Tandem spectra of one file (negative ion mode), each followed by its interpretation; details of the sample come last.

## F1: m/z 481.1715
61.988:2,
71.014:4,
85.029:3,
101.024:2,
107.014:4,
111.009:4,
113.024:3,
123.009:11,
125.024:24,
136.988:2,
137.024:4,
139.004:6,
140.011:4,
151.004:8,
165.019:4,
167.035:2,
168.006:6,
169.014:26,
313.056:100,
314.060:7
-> Likely formula C23H30O11 ([M-H]-, ion C23H29O11-). (p = 0.98). CE 27.5.
Annotated peaks: 71.014 C3H3O2-; 125.024 C6H5O3-; 137.024 C7H5O3-; 165.019 C8H5O4-; 169.014 C7H5O5-; 313.056 C13H13O9- (C10H16O2 lost)

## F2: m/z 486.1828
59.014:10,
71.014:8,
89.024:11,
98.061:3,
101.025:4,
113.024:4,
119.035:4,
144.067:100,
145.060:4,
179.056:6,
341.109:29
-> Tentative composition C18H32NO14-. (p = 0.51). CE 27.5.
Annotated peaks: 59.014 C2H3O2-; 71.014 C3H3O2-; 89.024 C3H5O3-; 101.025 C4H5O3-; 119.035 C4H7O4-; 144.067 C6H10NO3-; 179.056 C6H11O6-; 341.109 C12H21O11- (C6H11NO3 lost)

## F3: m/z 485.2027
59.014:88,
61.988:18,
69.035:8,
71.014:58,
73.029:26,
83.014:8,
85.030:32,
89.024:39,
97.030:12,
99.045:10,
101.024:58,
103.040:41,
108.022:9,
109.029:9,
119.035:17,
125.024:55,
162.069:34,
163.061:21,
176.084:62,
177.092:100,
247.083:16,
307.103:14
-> Level 3: related to the [M-H]- ion of Lusitanicoside, C=CCc1ccc(OC2OC(COC3OC(C)C(O)C(O)C3O)C(O)C(O)C2O)cc1, with +C2H4O (+44.0262 Da). (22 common, 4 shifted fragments) Ion C23H33O11-, neutral C23H34O11. Treat the relationship as a lead only. CE 27.5.
Annotated peaks: 59.014 C2H3O2-; 69.035 C4H5O-; 71.014 C3H3O2-; 73.029 C3H5O2-; 83.014 C4H3O2-; 85.030 C4H5O2-; 89.024 C3H5O3-; 97.030 C5H5O2-; 99.045 C5H7O2-; 101.024 C4H5O3-; 103.040 C4H7O3-; 109.029 C6H5O2-; 119.035 C4H7O4-; 125.024 C6H5O3-; 163.061 C6H11O5-; 177.092 C11H13O2-; 247.083 C10H15O7-

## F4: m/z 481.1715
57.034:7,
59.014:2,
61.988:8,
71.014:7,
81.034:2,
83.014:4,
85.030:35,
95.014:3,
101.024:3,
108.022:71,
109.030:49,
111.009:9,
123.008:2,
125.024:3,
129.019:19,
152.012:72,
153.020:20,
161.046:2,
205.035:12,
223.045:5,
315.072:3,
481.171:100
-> Composition C23H29O11-; not identified further. (p = 1.00). CE 27.5.
Annotated peaks: 57.034 C3H5O-; 71.014 C3H3O2-; 83.014 C4H3O2-; 85.030 C4H5O2-; 101.024 C4H5O3-; 108.022 C6H4O2-•; 109.030 C6H5O2-; 111.009 C5H3O3-; 125.024 C6H5O3-; 129.019 C5H5O4-; 152.012 C7H4O4-•; 153.020 C7H5O4-; 205.035 C7H9O7-; 223.045 C7H11O8-; 481.171 precursor

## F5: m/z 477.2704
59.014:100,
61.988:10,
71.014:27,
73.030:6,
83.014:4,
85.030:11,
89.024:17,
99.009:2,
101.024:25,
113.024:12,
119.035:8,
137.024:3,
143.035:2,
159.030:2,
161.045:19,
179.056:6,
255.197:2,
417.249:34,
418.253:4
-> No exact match. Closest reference: a known compound, CC(O)C=CC1C(C)C(OC2OC(CO)C(O)C(O)C2O)C(O)CC1(C)C ([M+CH3COO]- 449.2392), shifted by +28.0313 (+C2H4). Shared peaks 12, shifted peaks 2. Formula C21H38O8, [M+CH3COO]-. Treat the relationship as a lead only. CE 27.5.
Annotated peaks: 59.014 C2H3O2-; 71.014 C3H3O2-; 73.030 C3H5O2-; 83.014 C4H3O2-; 85.030 C4H5O2-; 89.024 C3H5O3-; 99.009 C4H3O3-; 101.024 C4H5O3-; 113.024 C5H5O3-; 143.035 C6H7O4-; 159.030 C6H7O5-; 161.045 C6H9O5-; 255.197 C15H27O3-; 417.249 C21H37O8- (C2H4O2 lost)

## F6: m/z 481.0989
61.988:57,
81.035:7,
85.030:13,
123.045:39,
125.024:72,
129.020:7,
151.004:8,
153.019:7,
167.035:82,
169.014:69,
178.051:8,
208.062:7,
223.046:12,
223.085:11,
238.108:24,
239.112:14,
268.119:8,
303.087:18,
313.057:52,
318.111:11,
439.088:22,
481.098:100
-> Composition C21H21O13-; not identified further. (p = 1.00). CE 27.5.
Annotated peaks: 81.035 C5H5O-; 85.030 C4H5O2-; 123.045 C7H7O2-; 125.024 C6H5O3-; 129.020 C5H5O4-; 153.019 C7H5O4-; 167.035 C8H7O4-; 169.014 C7H5O5-; 223.046 C7H11O8-; 303.087 C16H15O6- (C5H6O7 lost); 313.057 C13H13O9- (C8H8O4 lost); 318.111 C17H18O6-•; 439.088 C19H19O12- (C2H2O lost); 481.098 precursor

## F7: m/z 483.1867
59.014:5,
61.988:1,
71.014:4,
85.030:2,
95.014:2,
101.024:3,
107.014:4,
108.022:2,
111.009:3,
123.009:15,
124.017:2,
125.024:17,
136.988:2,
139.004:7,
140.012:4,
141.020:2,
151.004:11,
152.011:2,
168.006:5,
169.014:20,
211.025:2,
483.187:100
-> Likely formula C23H32O11 ([M-H]-, ion C23H31O11-). (p = 1.00). CE 27.5.
Ranked candidates for C23H32O11 [M-H]-: CC(C)(O)C1CC=C(COC2OC(COC(=O)c3cc(O)c(O)c(O)c3)C(O)C(O)C2O)CC1: 0.10; CC1(C)OC2(C)CCC1CC2OC1OC(COC(=O)c2cc(O)c(O)c(O)c2)C(O)C(O)C1O: 0.06; other: 0.84
Annotated peaks: 59.014 C2H3O2-; 71.014 C3H3O2-; 85.030 C4H5O2-; 95.014 C5H3O2-; 101.024 C4H5O3-; 108.022 C6H4O2-•; 111.009 C5H3O3-; 125.024 C6H5O3-; 140.012 C6H4O4-•; 141.020 C6H5O4-; 168.006 C7H4O5-•; 169.014 C7H5O5-; 211.025 C9H7O6-; 483.187 precursor

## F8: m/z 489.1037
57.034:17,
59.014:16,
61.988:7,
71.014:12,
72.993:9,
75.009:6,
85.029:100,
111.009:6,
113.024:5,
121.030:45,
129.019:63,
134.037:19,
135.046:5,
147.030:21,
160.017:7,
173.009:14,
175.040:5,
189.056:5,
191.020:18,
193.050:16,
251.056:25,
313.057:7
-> Likely formula C23H22O12 ([M-H]-, ion C23H21O12-). (p = 1.00). CE 27.5.
Annotated peaks: 57.034 C3H5O-; 59.014 C2H3O2-; 71.014 C3H3O2-; 72.993 C2HO3-; 75.009 C2H3O3-; 85.029 C4H5O2-; 111.009 C5H3O3-; 113.024 C5H5O3-; 121.030 C7H5O2-; 129.019 C5H5O4-; 134.037 C8H6O2-•; 135.046 C8H7O2-; 147.030 C5H7O5-; 173.009 C6H5O6-; 175.040 C10H7O3-; 189.056 C11H9O3-; 191.020 C6H7O7-; 193.050 C10H9O4-; 251.056 C12H11O6-; 313.057 C13H13O9- (C10H8O3 lost)

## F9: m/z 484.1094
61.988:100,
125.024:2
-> Precursor ion composition C20H22NO13-; no structure assigned. CE 27.5.

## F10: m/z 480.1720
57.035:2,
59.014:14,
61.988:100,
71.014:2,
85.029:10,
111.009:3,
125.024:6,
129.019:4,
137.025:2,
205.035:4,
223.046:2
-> Precursor ion composition C19H30NO13-; no structure assigned. CE 27.5.
Annotated peaks: 59.014 C2H3O2-; 85.029 C4H5O2-; 125.024 C6H5O3-; 129.019 C5H5O4-

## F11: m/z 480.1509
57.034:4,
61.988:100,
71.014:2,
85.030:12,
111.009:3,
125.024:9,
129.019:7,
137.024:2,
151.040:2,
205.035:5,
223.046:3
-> Level 4: C22H26NO11-. CE 27.5.
Annotated peaks: 85.030 C4H5O2-; 125.024 C6H5O3-; 129.019 C5H5O4-

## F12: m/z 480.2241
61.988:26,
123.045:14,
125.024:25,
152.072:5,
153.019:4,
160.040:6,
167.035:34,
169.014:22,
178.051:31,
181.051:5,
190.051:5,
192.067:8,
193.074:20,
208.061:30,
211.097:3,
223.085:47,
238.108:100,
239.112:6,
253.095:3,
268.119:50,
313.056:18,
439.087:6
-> The ion is best explained as C24H34NO9-. CE 27.5.
Annotated peaks: 123.045 C7H7O2-; 125.024 C6H5O3-; 152.072 C8H10NO2-; 153.019 C7H5O4-; 160.040 C9H6NO2-; 167.035 C8H7O4-; 169.014 C7H5O5-; 178.051 C9H8NO3-; 181.051 C9H9O4-; 190.051 C10H8NO3-; 192.067 C10H10NO3-; 193.074 C10H11NO3-•; 208.061 C10H10NO4-; 223.085 C11H13NO4-•; 238.108 C12H16NO4-; 268.119 C13H18NO5-; 313.056 C13H13O9- (C11H21N lost)

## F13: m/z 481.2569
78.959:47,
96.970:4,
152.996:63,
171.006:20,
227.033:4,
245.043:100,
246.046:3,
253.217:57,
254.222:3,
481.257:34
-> lysophosphatidylglycerol; LPG 16:1; C22H43O9P; [M-H]-. CE 27.5.
Annotated peaks: 78.959 O3P-; 96.970 H2O4P-; 152.996 C3H6O5P-; 171.006 C3H8O6P-; 227.033 C6H12O7P-; 245.043 C6H14O8P-; 253.217 C16H29O2-; 481.257 precursor

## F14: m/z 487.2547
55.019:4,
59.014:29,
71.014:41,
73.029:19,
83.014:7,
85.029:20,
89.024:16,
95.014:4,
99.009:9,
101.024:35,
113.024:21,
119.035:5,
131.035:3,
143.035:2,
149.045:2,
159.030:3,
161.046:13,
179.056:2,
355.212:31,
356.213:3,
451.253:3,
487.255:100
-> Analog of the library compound (CC1(C)C2CC=C(COC3OC(COC4OCC(O)(CO)C4O)C(O)C(O)C3O)C1C2); mass difference +42.0470, +C3H6. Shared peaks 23, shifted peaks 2. Formula C24H40O10, [M-H]-. CE 27.5.
Annotated peaks: 55.019 C3H3O-; 59.014 C2H3O2-; 71.014 C3H3O2-; 73.029 C3H5O2-; 83.014 C4H3O2-; 85.029 C4H5O2-; 89.024 C3H5O3-; 95.014 C5H3O2-; 99.009 C4H3O3-; 101.024 C4H5O3-; 113.024 C5H5O3-; 119.035 C4H7O4-; 131.035 C5H7O4-; 143.035 C6H7O4-; 149.045 C5H9O5-; 159.030 C6H7O5-; 161.046 C6H9O5-; 355.212 C19H31O6- (C5H8O4 lost); 487.255 precursor

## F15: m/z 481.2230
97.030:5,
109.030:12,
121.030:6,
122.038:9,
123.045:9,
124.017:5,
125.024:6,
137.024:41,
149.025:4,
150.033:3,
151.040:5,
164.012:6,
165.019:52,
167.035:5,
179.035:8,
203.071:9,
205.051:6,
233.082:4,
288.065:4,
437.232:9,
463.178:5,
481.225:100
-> Likely formula C28H34O7 ([M-H]-, ion C28H33O7-). (p = 0.96). CE 27.5.
Annotated peaks: 97.030 C5H5O2-; 109.030 C6H5O2-; 121.030 C7H5O2-; 122.038 C7H6O2-•; 123.045 C7H7O2-; 125.024 C6H5O3-; 137.024 C7H5O3-; 149.025 C8H5O3-; 151.040 C8H7O3-; 165.019 C8H5O4-; 167.035 C8H7O4-; 179.035 C9H7O4-; 203.071 C12H11O3-; 205.051 C11H9O4-; 233.082 C13H13O4-; 481.225 precursor

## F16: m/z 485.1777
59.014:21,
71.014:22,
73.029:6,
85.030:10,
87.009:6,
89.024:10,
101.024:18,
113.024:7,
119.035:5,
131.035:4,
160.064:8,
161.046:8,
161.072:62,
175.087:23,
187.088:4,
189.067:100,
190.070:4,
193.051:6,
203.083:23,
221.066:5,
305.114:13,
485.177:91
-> Likely formula C21H30N2O11 ([M-H]-, ion C21H29N2O11-). (p = 0.93). CE 27.5.
Annotated peaks: 59.014 C2H3O2-; 71.014 C3H3O2-; 73.029 C3H5O2-; 85.030 C4H5O2-; 87.009 C3H3O3-; 89.024 C3H5O3-; 101.024 C4H5O3-; 113.024 C5H5O3-; 119.035 C4H7O4-; 131.035 C5H7O4-; 161.046 C6H9O5-; 161.072 C9H9N2O-; 175.087 C10H11N2O-; 189.067 C10H9N2O2-; 193.051 C10H9O4-; 203.083 C11H11N2O2-; 221.066 C8H13O7-; 305.114 C15H17N2O5- (C6H12O6 lost); 485.177 precursor

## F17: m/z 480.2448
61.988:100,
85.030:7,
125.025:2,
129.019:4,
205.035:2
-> Formula only (level 4): ion C21H38NO11-; adduct uncertain. CE 27.5.
Annotated peaks: 85.030 C4H5O2-

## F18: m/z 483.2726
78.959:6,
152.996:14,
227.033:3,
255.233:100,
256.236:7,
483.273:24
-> Lipid: LPG 16:0 (C22H45O9P, [M-H]-). CE 27.5.
Annotated peaks: 78.959 O3P-; 152.996 C3H6O5P-; 255.233 C16H31O2-; 483.273 precursor

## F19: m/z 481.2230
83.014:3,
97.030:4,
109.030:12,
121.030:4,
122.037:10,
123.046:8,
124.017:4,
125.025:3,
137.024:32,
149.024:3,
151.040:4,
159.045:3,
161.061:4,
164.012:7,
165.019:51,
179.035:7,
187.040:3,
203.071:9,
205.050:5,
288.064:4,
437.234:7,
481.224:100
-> Likely formula C28H34O7 ([M-H]-, ion C28H33O7-). (p = 0.97). CE 27.5.
Annotated peaks: 83.014 C4H3O2-; 97.030 C5H5O2-; 109.030 C6H5O2-; 121.030 C7H5O2-; 122.037 C7H6O2-•; 123.046 C7H7O2-; 125.025 C6H5O3-; 137.024 C7H5O3-; 149.024 C8H5O3-; 151.040 C8H7O3-; 159.045 C10H7O2-; 161.061 C10H9O2-; 165.019 C8H5O4-; 179.035 C9H7O4-; 187.040 C11H7O3-; 203.071 C12H11O3-; 205.050 C11H9O4-; 437.234 C27H33O5- (CO2 lost); 481.224 precursor

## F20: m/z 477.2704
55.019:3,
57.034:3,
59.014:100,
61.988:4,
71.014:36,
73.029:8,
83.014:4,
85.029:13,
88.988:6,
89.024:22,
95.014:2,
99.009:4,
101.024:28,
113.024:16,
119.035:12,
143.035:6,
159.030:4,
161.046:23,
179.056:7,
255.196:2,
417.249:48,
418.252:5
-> Level 3: related to the [M+CH3COO]- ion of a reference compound, CC(O)C=CC1C(C)C(OC2OC(CO)C(O)C(O)C2O)C(O)CC1(C)C, with +C2H4 (+28.0313 Da). 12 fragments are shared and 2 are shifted. Ion C23H41O10-, neutral C21H38O8. The formula is firmer than the structure. CE 27.5.
Annotated peaks: 59.014 C2H3O2-; 71.014 C3H3O2-; 73.029 C3H5O2-; 83.014 C4H3O2-; 85.029 C4H5O2-; 89.024 C3H5O3-; 99.009 C4H3O3-; 101.024 C4H5O3-; 113.024 C5H5O3-; 143.035 C6H7O4-; 159.030 C6H7O5-; 161.046 C6H9O5-; 255.196 C15H27O3-; 417.249 C21H37O8- (C2H4O2 lost)

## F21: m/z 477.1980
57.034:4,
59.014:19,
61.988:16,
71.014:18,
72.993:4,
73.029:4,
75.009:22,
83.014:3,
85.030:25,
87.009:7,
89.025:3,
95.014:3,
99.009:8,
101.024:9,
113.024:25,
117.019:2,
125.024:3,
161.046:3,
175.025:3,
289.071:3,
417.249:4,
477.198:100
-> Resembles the [M+HCOO]- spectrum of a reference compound (CC1(C)C2CC=C(COC3OC(COC4OCC(O)(CO)C4O)C(O)C(O)C3O)C1C2, m/z 491.2134); the precursor differs by -CH2. 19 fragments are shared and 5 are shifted. Ion C21H33O12-, neutral C20H32O10. Most simply one CH2 fewer (demethylated form or lower homolog), position undetermined. The link is tentative. CE 27.5.
Annotated peaks: 57.034 C3H5O-; 59.014 C2H3O2-; 71.014 C3H3O2-; 72.993 C2HO3-; 73.029 C3H5O2-; 75.009 C2H3O3-; 83.014 C4H3O2-; 85.030 C4H5O2-; 87.009 C3H3O3-; 89.025 C3H5O3-; 95.014 C5H3O2-; 99.009 C4H3O3-; 101.024 C4H5O3-; 113.024 C5H5O3-; 117.019 C4H5O4-; 125.024 C6H5O3-; 161.046 C6H9O5-; 477.198 precursor

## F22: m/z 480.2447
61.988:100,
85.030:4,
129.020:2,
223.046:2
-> Level 4: C21H38NO11-. CE 27.5.

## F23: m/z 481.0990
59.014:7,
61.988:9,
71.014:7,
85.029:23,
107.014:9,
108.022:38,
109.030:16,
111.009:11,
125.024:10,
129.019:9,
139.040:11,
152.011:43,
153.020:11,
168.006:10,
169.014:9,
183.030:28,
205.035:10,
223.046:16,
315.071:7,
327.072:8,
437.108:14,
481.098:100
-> Composition C21H21O13-; not identified further. (p = 1.00). CE 27.5.
Annotated peaks: 59.014 C2H3O2-; 71.014 C3H3O2-; 85.029 C4H5O2-; 108.022 C6H4O2-•; 109.030 C6H5O2-; 111.009 C5H3O3-; 125.024 C6H5O3-; 129.019 C5H5O4-; 139.040 C7H7O3-; 152.011 C7H4O4-•; 153.020 C7H5O4-; 168.006 C7H4O5-•; 169.014 C7H5O5-; 183.030 C8H7O5-; 205.035 C7H9O7-; 223.046 C7H11O8-; 327.072 C14H15O9- (C7H6O4 lost); 481.098 precursor

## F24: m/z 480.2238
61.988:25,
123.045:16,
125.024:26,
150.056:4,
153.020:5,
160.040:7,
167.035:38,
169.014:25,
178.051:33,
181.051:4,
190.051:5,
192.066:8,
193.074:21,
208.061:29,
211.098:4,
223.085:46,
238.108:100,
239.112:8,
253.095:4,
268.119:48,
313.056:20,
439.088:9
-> Level 4: C24H34NO9-. CE 27.5.
Annotated peaks: 123.045 C7H7O2-; 125.024 C6H5O3-; 153.020 C7H5O4-; 160.040 C9H6NO2-; 167.035 C8H7O4-; 169.014 C7H5O5-; 178.051 C9H8NO3-; 181.051 C9H9O4-; 190.051 C10H8NO3-; 192.066 C10H10NO3-; 193.074 C10H11NO3-•; 208.061 C10H10NO4-; 223.085 C11H13NO4-•; 238.108 C12H16NO4-; 268.119 C13H18NO5-; 313.056 C13H13O9- (C11H21N lost)

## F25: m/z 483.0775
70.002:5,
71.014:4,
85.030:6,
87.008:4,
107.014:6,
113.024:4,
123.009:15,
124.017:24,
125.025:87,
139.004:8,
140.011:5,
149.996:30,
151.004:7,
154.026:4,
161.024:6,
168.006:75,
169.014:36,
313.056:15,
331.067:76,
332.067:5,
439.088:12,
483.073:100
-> [M-H]- of C20H20O14. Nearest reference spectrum [3,4,5-trihydroxy-6-(3,4,5-trihydroxybenzoyl)oxyoxan-2-yl]methyl 3,4,5-trihydroxybenzoate, O=C(OCC1OC(OC(=O)c2cc(O)c(O)c(O)c2)C(O)C(O)C1O)c1cc(O)c(O)c(O)c1; the fit is partial, so an isomer is as likely. CE 27.5.
Annotated peaks: 71.014 C3H3O2-; 85.030 C4H5O2-; 124.017 C6H4O3-•; 125.025 C6H5O3-; 168.006 C7H4O5-•; 169.014 C7H5O5-; 483.073 precursor

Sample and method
Study organism: Saraca dives
Acquired on: Q Exactive
Project: Reference metabolome of Saraca dives, several tissues, redundant spectra removed
